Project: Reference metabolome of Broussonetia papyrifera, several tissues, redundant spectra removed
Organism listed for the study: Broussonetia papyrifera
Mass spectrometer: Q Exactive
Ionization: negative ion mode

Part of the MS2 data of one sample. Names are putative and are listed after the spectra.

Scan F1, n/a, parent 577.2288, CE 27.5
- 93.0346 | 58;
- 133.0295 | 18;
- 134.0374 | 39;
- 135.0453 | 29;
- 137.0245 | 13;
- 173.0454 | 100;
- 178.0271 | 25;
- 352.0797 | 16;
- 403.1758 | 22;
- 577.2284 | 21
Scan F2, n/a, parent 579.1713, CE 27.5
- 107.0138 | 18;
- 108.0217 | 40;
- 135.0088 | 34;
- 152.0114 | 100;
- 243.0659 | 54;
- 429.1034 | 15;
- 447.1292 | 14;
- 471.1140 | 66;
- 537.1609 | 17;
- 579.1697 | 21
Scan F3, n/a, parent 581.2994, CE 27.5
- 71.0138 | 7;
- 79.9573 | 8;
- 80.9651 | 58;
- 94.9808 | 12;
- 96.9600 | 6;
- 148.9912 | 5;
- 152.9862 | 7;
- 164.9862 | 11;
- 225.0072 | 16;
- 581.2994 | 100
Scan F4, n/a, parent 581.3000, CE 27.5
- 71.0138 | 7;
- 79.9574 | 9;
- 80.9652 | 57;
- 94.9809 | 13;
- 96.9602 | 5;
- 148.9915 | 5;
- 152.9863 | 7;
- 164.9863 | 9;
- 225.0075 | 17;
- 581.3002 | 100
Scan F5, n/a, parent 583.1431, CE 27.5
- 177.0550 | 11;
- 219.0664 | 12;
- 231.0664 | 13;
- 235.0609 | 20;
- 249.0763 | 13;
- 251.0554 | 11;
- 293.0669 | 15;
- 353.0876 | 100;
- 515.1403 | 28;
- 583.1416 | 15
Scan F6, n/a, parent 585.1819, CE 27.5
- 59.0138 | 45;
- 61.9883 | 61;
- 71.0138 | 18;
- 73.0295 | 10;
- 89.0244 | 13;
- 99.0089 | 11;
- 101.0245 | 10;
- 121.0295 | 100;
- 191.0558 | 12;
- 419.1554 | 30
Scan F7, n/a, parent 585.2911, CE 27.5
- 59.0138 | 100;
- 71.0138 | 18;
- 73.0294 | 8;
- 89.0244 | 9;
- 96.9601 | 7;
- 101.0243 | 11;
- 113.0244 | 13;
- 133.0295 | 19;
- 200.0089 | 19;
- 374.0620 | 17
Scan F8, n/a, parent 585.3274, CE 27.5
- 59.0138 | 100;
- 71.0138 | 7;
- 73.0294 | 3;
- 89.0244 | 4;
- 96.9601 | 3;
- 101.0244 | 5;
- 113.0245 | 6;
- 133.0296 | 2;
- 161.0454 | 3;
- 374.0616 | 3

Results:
F1 (577.2288): Composition C29H37O12-; not identified further.
Peak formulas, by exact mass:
- 577.2284 = C29H37O12- precursor
- 178.0271 = C9H6O4-•
- 173.0454 = C7H9O5-
- 137.0245 = C7H5O3-
- 135.0453 = C8H7O2-
- 134.0374 = C8H6O2-•
- 133.0295 = C8H5O2-
- 93.0346 = C6H5O-
F2 (579.1713): Ion C27H31O14-, likely [M-H]- of C27H32O14; structure open.
Peak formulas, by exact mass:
- 579.1697 = C27H31O14- precursor
- 152.0114 = C7H4O4-•
- 108.0217 = C6H4O2-•
F3 (581.2994): Ion C27H49O11S-, likely [M-H]- of C27H50O11S; structure open. Class: Glycerolipids.
Peak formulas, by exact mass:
- 581.2994 = C27H49O11S- precursor
- 225.0072 = C6H9O7S-
- 164.9862 = C4H5O5S-
- 152.9862 = C3H5O5S-
- 148.9912 = C4H5O4S-
- 96.9600 = HO4S-
- 94.9808 = CH3O3S-
- 80.9651 = HO3S-
- 71.0138 = C3H3O2-
F4 (581.3000): Ion C27H49O11S-, likely [M-H]- of C27H50O11S; structure open. Class: Glycerolipids.
Peak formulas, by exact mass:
- 581.3002 = C27H49O11S- precursor
- 225.0075 = C6H9O7S-
- 164.9863 = C4H5O5S-
- 152.9863 = C3H5O5S-
- 148.9915 = C4H5O4S-
- 96.9602 = HO4S-
- 94.9809 = CH3O3S-
- 80.9652 = HO3S-
- 71.0138 = C3H3O2-
F5 (583.1431): Unassigned.
F6 (585.1819): Composition C26H33O15-; not identified further.
Peak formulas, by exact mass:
- 191.0558 = C7H11O6-
- 121.0295 = C7H5O2-
- 101.0245 = C4H5O3-
- 99.0089 = C4H3O3-
- 89.0244 = C3H5O3-
- 73.0295 = C3H5O2-
- 71.0138 = C3H3O2-
- 59.0138 = C2H3O2-
F7 (585.2911): Composition C29H45O12-; not identified further.
Peak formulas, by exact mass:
- 133.0295 = C8H5O2-
- 113.0244 = C5H5O3-
- 101.0243 = C4H5O3-
- 89.0244 = C3H5O3-
- 73.0294 = C3H5O2-
- 71.0138 = C3H3O2-
- 59.0138 = C2H3O2-
F8 (585.3274): Composition C30H49O11-; not identified further.
Peak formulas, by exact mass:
- 113.0245 = C5H5O3-
- 101.0244 = C4H5O3-
- 71.0138 = C3H3O2-
- 59.0138 = C2H3O2-
